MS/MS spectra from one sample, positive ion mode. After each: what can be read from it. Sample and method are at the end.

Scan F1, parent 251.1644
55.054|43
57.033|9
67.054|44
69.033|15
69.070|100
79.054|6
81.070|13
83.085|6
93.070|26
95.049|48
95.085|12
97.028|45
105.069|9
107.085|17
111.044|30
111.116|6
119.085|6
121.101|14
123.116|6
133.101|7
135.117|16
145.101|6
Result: Likely formula C15H22O3 ([M+H]+, ion C15H23O3+). Elutes at 569 s.
Peak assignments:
145.101 C11H13+
135.117 C10H15+
133.101 C10H13+
123.116 C9H15+
121.101 C9H13+
119.085 C9H11+
111.116 C8H15+
111.044 C6H7O2+
107.085 C8H11+
105.069 C8H9+
97.028 C5H5O2+
95.085 C7H11+
95.049 C6H7O+
93.070 C7H9+
83.085 C6H11+
81.070 C6H9+
79.054 C6H7+
69.070 C5H9+
69.033 C4H5O+
67.054 C5H7+
57.033 C3H5O+
55.054 C4H7+

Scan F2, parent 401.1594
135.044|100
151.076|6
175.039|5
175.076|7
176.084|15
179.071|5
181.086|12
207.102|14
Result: Likely formula C22H24O7 ([M+H]+, ion C22H25O7+). Elutes at 571 s.
Structure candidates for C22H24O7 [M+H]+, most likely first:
Isoyatein, COc1cc(CC2COC(=O)C2Cc2ccc3c(c2)OCO3)cc(OC)c1OC: 45%
COc1cc(C=C2C(Cc3ccc4c(c3)OCO4)COC2O)cc(OC)c1OC: 7%
something else: 48%
Peak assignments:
181.086 C10H13O3+
179.071 C10H11O3+
176.084 C11H12O2+•
175.076 C11H11O2+
151.076 C9H11O2+
135.044 C8H7O2+

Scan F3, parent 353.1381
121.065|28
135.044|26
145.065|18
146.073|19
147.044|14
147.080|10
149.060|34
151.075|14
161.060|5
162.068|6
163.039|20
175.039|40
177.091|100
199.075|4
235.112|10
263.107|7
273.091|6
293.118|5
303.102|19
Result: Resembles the [M+H-H2O]+ spectrum of arctigenin (COc1cc(CC2C(=O)OCC2Cc2ccc(OC)c(OC)c2)ccc1O, m/z 355.1540); the precursor differs by -H2. Ion formula C21H21O5+. Elutes at 571 s.
Peak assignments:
303.102 C20H15O3+ (CH6O2 lost)
263.107 C18H15O2+ (C3H6O3 lost)
235.112 C17H15O+
199.075 C13H11O2+
177.091 C11H13O2+
175.039 C10H7O3+
163.039 C9H7O3+
161.060 C10H9O2+
151.075 C9H11O2+
149.060 C9H9O2+
147.080 C10H11O+
147.044 C9H7O2+
146.073 C10H10O+•
145.065 C10H9O+
135.044 C8H7O2+
121.065 C8H9O+

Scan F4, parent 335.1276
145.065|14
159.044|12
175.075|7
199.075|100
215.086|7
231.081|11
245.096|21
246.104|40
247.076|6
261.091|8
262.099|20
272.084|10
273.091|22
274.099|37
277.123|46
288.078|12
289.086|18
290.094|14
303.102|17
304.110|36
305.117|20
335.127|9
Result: Composition C21H19O4+; not identified further. Elutes at 571 s.
Peak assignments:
335.127 C21H19O4+ precursor
305.117 C20H17O3+ (CH2O lost)
304.110 C20H16O3+•
303.102 C20H15O3+ (CH4O lost)
289.086 C19H13O3+ (C2H6O lost)
288.078 C19H12O3+•
277.123 C19H17O2+ (C2H2O2 lost)
274.099 C19H14O2+•
262.099 C18H14O2+•
261.091 C18H13O2+ (C3H6O2 lost)
247.076 C17H11O2+ (C4H8O2 lost)
246.104 C18H14O+•
245.096 C18H13O+ (C3H6O3 lost)
231.081 C17H11O+
215.086 C17H11+
199.075 C13H11O2+
175.075 C11H11O2+
159.044 C10H7O2+
145.065 C10H9O+

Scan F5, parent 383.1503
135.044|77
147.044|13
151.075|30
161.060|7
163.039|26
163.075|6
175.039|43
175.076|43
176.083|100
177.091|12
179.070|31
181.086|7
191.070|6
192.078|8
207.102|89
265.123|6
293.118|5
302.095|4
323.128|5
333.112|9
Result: Composition C22H23O6+; not identified further. Elutes at 572 s.
Structure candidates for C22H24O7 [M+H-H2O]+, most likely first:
COc1ccc(C(OC)C2COC(=O)C2Cc2ccc3c(c2)OCO3)cc1OC: 8%
Isoyatein, COc1cc(CC2COC(=O)C2Cc2ccc3c(c2)OCO3)cc(OC)c1OC: 7%
something else: 85%
Peak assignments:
333.112 C21H17O4+ (CH6O2 lost)
323.128 C20H19O4+ (C2H4O2 lost)
207.102 C12H15O3+
191.070 C11H11O3+
181.086 C10H13O3+
179.070 C10H11O3+
177.091 C11H13O2+
176.083 C11H12O2+•
175.076 C11H11O2+
175.039 C10H7O3+
163.075 C10H11O2+
163.039 C9H7O3+
161.060 C10H9O2+
151.075 C9H11O2+
147.044 C9H7O2+
135.044 C8H7O2+

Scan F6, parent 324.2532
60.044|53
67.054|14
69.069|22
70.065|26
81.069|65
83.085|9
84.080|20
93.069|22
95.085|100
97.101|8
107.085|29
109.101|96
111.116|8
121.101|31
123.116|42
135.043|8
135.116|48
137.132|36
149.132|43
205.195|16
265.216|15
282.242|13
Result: Composition C19H34NO3+; not identified further. Elutes at 589 s.
Peak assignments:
282.242 C17H32NO2+ (C2H2O lost)
265.216 C17H29O2+ (C2H5NO lost)
205.195 C15H25+
149.132 C11H17+
137.132 C10H17+
135.116 C10H15+
135.043 C8H7O2+
123.116 C9H15+
121.101 C9H13+
111.116 C8H15+
109.101 C8H13+
107.085 C8H11+
97.101 C7H13+
95.085 C7H11+
93.069 C7H9+
84.080 C5H10N+
83.085 C6H11+
81.069 C6H9+
70.065 C4H8N+
69.069 C5H9+
67.054 C5H7+
60.044 C2H6NO+

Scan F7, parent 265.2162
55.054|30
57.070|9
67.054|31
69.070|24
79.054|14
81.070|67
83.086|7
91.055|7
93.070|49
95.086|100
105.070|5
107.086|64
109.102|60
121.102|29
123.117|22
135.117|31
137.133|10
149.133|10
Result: Composition C17H29O2+; not identified further. Elutes at 589 s.
Peak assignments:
123.117 C9H15+
121.102 C9H13+
109.102 C8H13+
107.086 C8H11+
105.070 C8H9+
95.086 C7H11+
93.070 C7H9+
91.055 C7H7+
83.086 C6H11+
81.070 C6H9+
79.054 C6H7+
69.070 C5H9+
67.054 C5H7+
57.070 C4H9+
55.054 C4H7+

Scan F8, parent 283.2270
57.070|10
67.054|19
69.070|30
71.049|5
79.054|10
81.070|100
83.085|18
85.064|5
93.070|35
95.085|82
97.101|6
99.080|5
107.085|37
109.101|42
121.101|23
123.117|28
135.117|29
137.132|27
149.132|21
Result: Composition C17H31O3+; not identified further. Elutes at 591 s.
Peak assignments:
149.132 C11H17+
137.132 C10H17+
135.117 C10H15+
123.117 C9H15+
121.101 C9H13+
109.101 C8H13+
107.085 C8H11+
99.080 C6H11O+
97.101 C7H13+
95.085 C7H11+
93.070 C7H9+
85.064 C5H9O+
83.085 C6H11+
81.070 C6H9+
79.054 C6H7+
71.049 C4H7O+
69.070 C5H9+
67.054 C5H7+
57.070 C4H9+

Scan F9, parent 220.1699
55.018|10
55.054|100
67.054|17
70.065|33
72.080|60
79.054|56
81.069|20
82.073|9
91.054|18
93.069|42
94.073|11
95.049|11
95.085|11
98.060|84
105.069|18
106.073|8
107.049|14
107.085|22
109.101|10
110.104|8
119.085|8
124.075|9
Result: Composition C14H22NO+; not identified further. Elutes at 591 s.
Peak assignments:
124.075 C7H10NO+ (C7H12 lost)
119.085 C9H11+
109.101 C8H13+
107.085 C8H11+
107.049 C7H7O+
105.069 C8H9+
98.060 C5H8NO+
95.085 C7H11+
95.049 C6H7O+
93.069 C7H9+
91.054 C7H7+
81.069 C6H9+
79.054 C6H7+
72.080 C4H10N+
70.065 C4H8N+
67.054 C5H7+
55.054 C4H7+
55.018 C3H3O+

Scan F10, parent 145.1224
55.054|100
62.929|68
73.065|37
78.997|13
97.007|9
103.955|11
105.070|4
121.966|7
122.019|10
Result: Composition C8H17O2+; not identified further. Elutes at 593 s.
Peak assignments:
73.065 C4H9O+ (C4H8O lost)
55.054 C4H7+ (C4H10O2 lost)

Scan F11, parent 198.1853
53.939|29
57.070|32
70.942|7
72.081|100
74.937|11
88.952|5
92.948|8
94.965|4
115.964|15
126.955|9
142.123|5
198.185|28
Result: Likely formula C12H23NO ([M+H]+, ion C12H24NO+). Elutes at 595 s.
Structure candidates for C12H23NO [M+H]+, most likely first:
1-pyrrolidin-1-yloctan-1-one, CCCCCCCC(=O)N1CCCC1: 45%
something else: 55%
Peak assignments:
198.185 C12H24NO+ precursor
142.123 C8H16NO+ (C4H8 lost)
72.081 C4H10N+
57.070 C4H9+

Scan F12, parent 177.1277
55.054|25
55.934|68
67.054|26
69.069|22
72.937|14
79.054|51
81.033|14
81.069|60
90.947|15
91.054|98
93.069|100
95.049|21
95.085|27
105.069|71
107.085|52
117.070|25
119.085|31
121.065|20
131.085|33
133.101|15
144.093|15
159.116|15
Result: Composition C12H17O+; not identified further. Elutes at 596 s.
Peak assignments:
159.116 C12H15+ (H2O lost)
144.093 C11H12+•
133.101 C10H13+ (C2H4O lost)
131.085 C10H11+ (C2H6O lost)
121.065 C8H9O+ (C4H8 lost)
119.085 C9H11+ (C3H6O lost)
117.070 C9H9+ (C3H8O lost)
107.085 C8H11+ (C4H6O lost)
105.069 C8H9+ (C4H8O lost)
95.085 C7H11+ (C5H6O lost)
95.049 C6H7O+ (C6H10 lost)
93.069 C7H9+ (C5H8O lost)
91.054 C7H7+ (C5H10O lost)
81.069 C6H9+ (C6H8O lost)
81.033 C5H5O+ (C7H12 lost)
79.054 C6H7+ (C6H10O lost)
69.069 C5H9+
67.054 C5H7+
55.054 C4H7+

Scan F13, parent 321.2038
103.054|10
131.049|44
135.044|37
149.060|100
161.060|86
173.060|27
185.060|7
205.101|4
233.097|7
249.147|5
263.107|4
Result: No confident match or formula. Elutes at 597 s.

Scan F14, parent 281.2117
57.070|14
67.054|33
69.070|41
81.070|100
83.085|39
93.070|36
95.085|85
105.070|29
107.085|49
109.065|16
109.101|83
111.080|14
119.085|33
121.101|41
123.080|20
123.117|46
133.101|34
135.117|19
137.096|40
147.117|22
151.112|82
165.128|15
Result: Level 3: related to FA 18:3;O, with -CH2 (-14.0157 Da). Formula C17H28O3, [M+H]+. Reads as one CH2 fewer (demethylated form or lower homolog). The formula is firmer than the structure. Elutes at 597 s.
Peak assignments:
165.128 C11H17O+
151.112 C10H15O+
147.117 C11H15+
137.096 C9H13O+
135.117 C10H15+
133.101 C10H13+
123.117 C9H15+
123.080 C8H11O+
121.101 C9H13+
119.085 C9H11+
111.080 C7H11O+
109.101 C8H13+
109.065 C7H9O+
107.085 C8H11+
105.070 C8H9+
95.085 C7H11+
93.070 C7H9+
83.085 C6H11+
81.070 C6H9+
69.070 C5H9+
67.054 C5H7+
57.070 C4H9+

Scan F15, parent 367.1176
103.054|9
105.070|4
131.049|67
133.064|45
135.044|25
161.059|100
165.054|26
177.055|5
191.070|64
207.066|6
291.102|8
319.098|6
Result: Composition C21H19O6+; not identified further. Elutes at 598 s.
Peak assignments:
291.102 C19H15O3+ (C2H4O3 lost)
207.066 C11H11O4+
191.070 C11H11O3+
177.055 C10H9O3+
165.054 C9H9O3+
161.059 C10H9O2+
135.044 C8H7O2+
133.064 C9H9O+
131.049 C9H7O+
105.070 C8H9+
103.054 C8H7+

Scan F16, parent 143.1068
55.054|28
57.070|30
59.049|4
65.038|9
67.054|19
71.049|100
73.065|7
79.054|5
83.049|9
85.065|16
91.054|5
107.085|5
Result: Composition C8H15O2+; not identified further. Elutes at 604 s.
Peak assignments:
107.085 C8H11+ (2 H2O lost)
91.054 C7H7+ (CH8O2 lost)
85.065 C5H9O+ (C3H6O lost)
83.049 C5H7O+ (C3H8O lost)
79.054 C6H7+ (C2H8O2 lost)
73.065 C4H9O+ (C4H6O lost)
71.049 C4H7O+ (C4H8O lost)
67.054 C5H7+ (C3H8O2 lost)
65.038 C5H5+ (C3H10O2 lost)
59.049 C3H7O+ (C5H8O lost)
57.070 C4H9+ (C4H6O2 lost)
55.054 C4H7+ (C4H8O2 lost)

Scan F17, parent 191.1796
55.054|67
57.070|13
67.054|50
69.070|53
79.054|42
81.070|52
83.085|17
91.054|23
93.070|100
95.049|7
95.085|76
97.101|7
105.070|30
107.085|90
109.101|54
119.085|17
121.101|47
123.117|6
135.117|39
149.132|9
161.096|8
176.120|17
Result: Composition C14H23+; not identified further. Elutes at 605 s.
Peak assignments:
149.132 C11H17+ (C3H6 lost)
135.117 C10H15+ (C4H8 lost)
123.117 C9H15+ (C5H8 lost)
121.101 C9H13+ (C5H10 lost)
119.085 C9H11+ (C5H12 lost)
109.101 C8H13+ (C6H10 lost)
107.085 C8H11+ (C6H12 lost)
105.070 C8H9+ (C6H14 lost)
97.101 C7H13+ (C7H10 lost)
95.085 C7H11+ (C7H12 lost)
93.070 C7H9+ (C7H14 lost)
91.054 C7H7+
83.085 C6H11+
81.070 C6H9+
79.054 C6H7+
69.070 C5H9+
67.054 C5H7+
57.070 C4H9+
55.054 C4H7+

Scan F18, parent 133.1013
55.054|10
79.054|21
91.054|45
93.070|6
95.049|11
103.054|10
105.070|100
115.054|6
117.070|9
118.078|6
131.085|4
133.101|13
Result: Composition C10H13+; not identified further. Elutes at 607 s.
Peak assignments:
133.101 C10H13+ precursor
117.070 C9H9+ (CH4 lost)
105.070 C8H9+ (C2H4 lost)
103.054 C8H7+ (C2H6 lost)
93.070 C7H9+ (C3H4 lost)
91.054 C7H7+ (C3H6 lost)
79.054 C6H7+ (C4H6 lost)
55.054 C4H7+ (C6H6 lost)

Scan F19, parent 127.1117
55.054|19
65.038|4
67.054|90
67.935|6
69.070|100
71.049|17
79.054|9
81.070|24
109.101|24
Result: Likely formula C8H14O ([M+H]+, ion C8H15O+). Elutes at 607 s.
Peak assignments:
109.101 C8H13+ (H2O lost)
81.070 C6H9+ (C2H6O lost)
79.054 C6H7+ (C2H8O lost)
71.049 C4H7O+ (C4H8 lost)
69.070 C5H9+ (C3H6O lost)
67.054 C5H7+ (C3H8O lost)
65.038 C5H5+ (C3H10O lost)
55.054 C4H7+ (C4H8O lost)

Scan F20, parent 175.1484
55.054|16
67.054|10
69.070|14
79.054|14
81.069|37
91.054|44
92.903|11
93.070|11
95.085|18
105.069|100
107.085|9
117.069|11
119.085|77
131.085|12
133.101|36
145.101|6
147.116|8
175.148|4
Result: Composition C13H19+; not identified further. Elutes at 607 s.
Peak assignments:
175.148 C13H19+ precursor
147.116 C11H15+ (C2H4 lost)
145.101 C11H13+ (C2H6 lost)
133.101 C10H13+ (C3H6 lost)
131.085 C10H11+ (C3H8 lost)
119.085 C9H11+ (C4H8 lost)
117.069 C9H9+ (C4H10 lost)
107.085 C8H11+ (C5H8 lost)
105.069 C8H9+ (C5H10 lost)
95.085 C7H11+ (C6H8 lost)
93.070 C7H9+ (C6H10 lost)
91.054 C7H7+ (C6H12 lost)
81.069 C6H9+ (C7H10 lost)
79.054 C6H7+ (C7H12 lost)
69.070 C5H9+
67.054 C5H7+
55.054 C4H7+

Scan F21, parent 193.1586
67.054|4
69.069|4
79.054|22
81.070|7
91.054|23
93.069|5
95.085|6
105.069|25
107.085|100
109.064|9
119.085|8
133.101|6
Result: Composition C13H21O+; not identified further. Elutes at 608 s.
Peak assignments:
133.101 C10H13+ (C3H8O lost)
119.085 C9H11+ (C4H10O lost)
109.064 C7H9O+ (C6H12 lost)
107.085 C8H11+ (C5H10O lost)
105.069 C8H9+ (C5H12O lost)
95.085 C7H11+ (C6H10O lost)
93.069 C7H9+
91.054 C7H7+
81.070 C6H9+
79.054 C6H7+
69.069 C5H9+
67.054 C5H7+

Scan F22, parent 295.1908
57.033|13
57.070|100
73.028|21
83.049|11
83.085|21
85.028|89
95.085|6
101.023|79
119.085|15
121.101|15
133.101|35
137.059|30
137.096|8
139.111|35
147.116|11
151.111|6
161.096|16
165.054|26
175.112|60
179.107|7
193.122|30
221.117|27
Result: Composition C17H27O4+; not identified further. Elutes at 609 s.
Peak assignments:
221.117 C13H17O3+ (C4H10O lost)
193.122 C12H17O2+
179.107 C11H15O2+
175.112 C12H15O+
165.054 C9H9O3+
161.096 C11H13O+
151.111 C10H15O+
147.116 C11H15+
139.111 C9H15O+
137.096 C9H13O+
137.059 C8H9O2+
133.101 C10H13+
121.101 C9H13+
119.085 C9H11+
101.023 C4H5O3+
95.085 C7H11+
85.028 C4H5O2+
83.085 C6H11+
83.049 C5H7O+
73.028 C3H5O2+
57.070 C4H9+
57.033 C3H5O+

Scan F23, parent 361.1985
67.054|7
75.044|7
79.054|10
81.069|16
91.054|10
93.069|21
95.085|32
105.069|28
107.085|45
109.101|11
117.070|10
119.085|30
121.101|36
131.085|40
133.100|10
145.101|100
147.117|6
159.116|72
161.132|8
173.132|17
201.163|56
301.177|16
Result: Likely formula C19H30O5 ([M+Na]+, ion C19H30NaO5+). Elutes at 610 s.
Peak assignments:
301.177 C17H26NaO3+ (C2H4O2 lost)
201.163 C15H21+
173.132 C13H17+
161.132 C12H17+
159.116 C12H15+
147.117 C11H15+
145.101 C11H13+
133.100 C10H13+
131.085 C10H11+
121.101 C9H13+
119.085 C9H11+
117.070 C9H9+
109.101 C8H13+
107.085 C8H11+
105.069 C8H9+
95.085 C7H11+
93.069 C7H9+
91.054 C7H7+
81.069 C6H9+
79.054 C6H7+
75.044 C3H7O2+
67.054 C5H7+

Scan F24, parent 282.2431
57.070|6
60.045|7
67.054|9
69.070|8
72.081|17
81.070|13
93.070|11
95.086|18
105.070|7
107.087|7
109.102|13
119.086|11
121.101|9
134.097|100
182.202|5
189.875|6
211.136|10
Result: Composition C17H32NO2+; not identified further. Elutes at 611 s.
Peak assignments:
134.097 C9H12N+
121.101 C9H13+
119.086 C9H11+
109.102 C8H13+
105.070 C8H9+
95.086 C7H11+
93.070 C7H9+
81.070 C6H9+
72.081 C4H10N+
69.070 C5H9+
67.054 C5H7+
60.045 C2H6NO+
57.070 C4H9+

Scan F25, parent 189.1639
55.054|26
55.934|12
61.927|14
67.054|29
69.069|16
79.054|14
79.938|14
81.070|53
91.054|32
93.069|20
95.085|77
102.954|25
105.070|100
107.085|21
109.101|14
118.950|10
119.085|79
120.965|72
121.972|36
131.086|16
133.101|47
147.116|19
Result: Composition C14H21+; not identified further. Elutes at 615 s.
Peak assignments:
147.116 C11H15+ (C3H6 lost)
133.101 C10H13+ (C4H8 lost)
131.086 C10H11+ (C4H10 lost)
119.085 C9H11+ (C5H10 lost)
109.101 C8H13+ (C6H8 lost)
107.085 C8H11+ (C6H10 lost)
105.070 C8H9+ (C6H12 lost)
95.085 C7H11+ (C7H10 lost)
93.069 C7H9+ (C7H12 lost)
91.054 C7H7+ (C7H14 lost)
81.070 C6H9+
79.054 C6H7+
69.069 C5H9+
67.054 C5H7+
55.054 C4H7+

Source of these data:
Organism or sample type: Piper nigrum
Method: Orbitrap ID-X, LC-MS/MS
Dataset: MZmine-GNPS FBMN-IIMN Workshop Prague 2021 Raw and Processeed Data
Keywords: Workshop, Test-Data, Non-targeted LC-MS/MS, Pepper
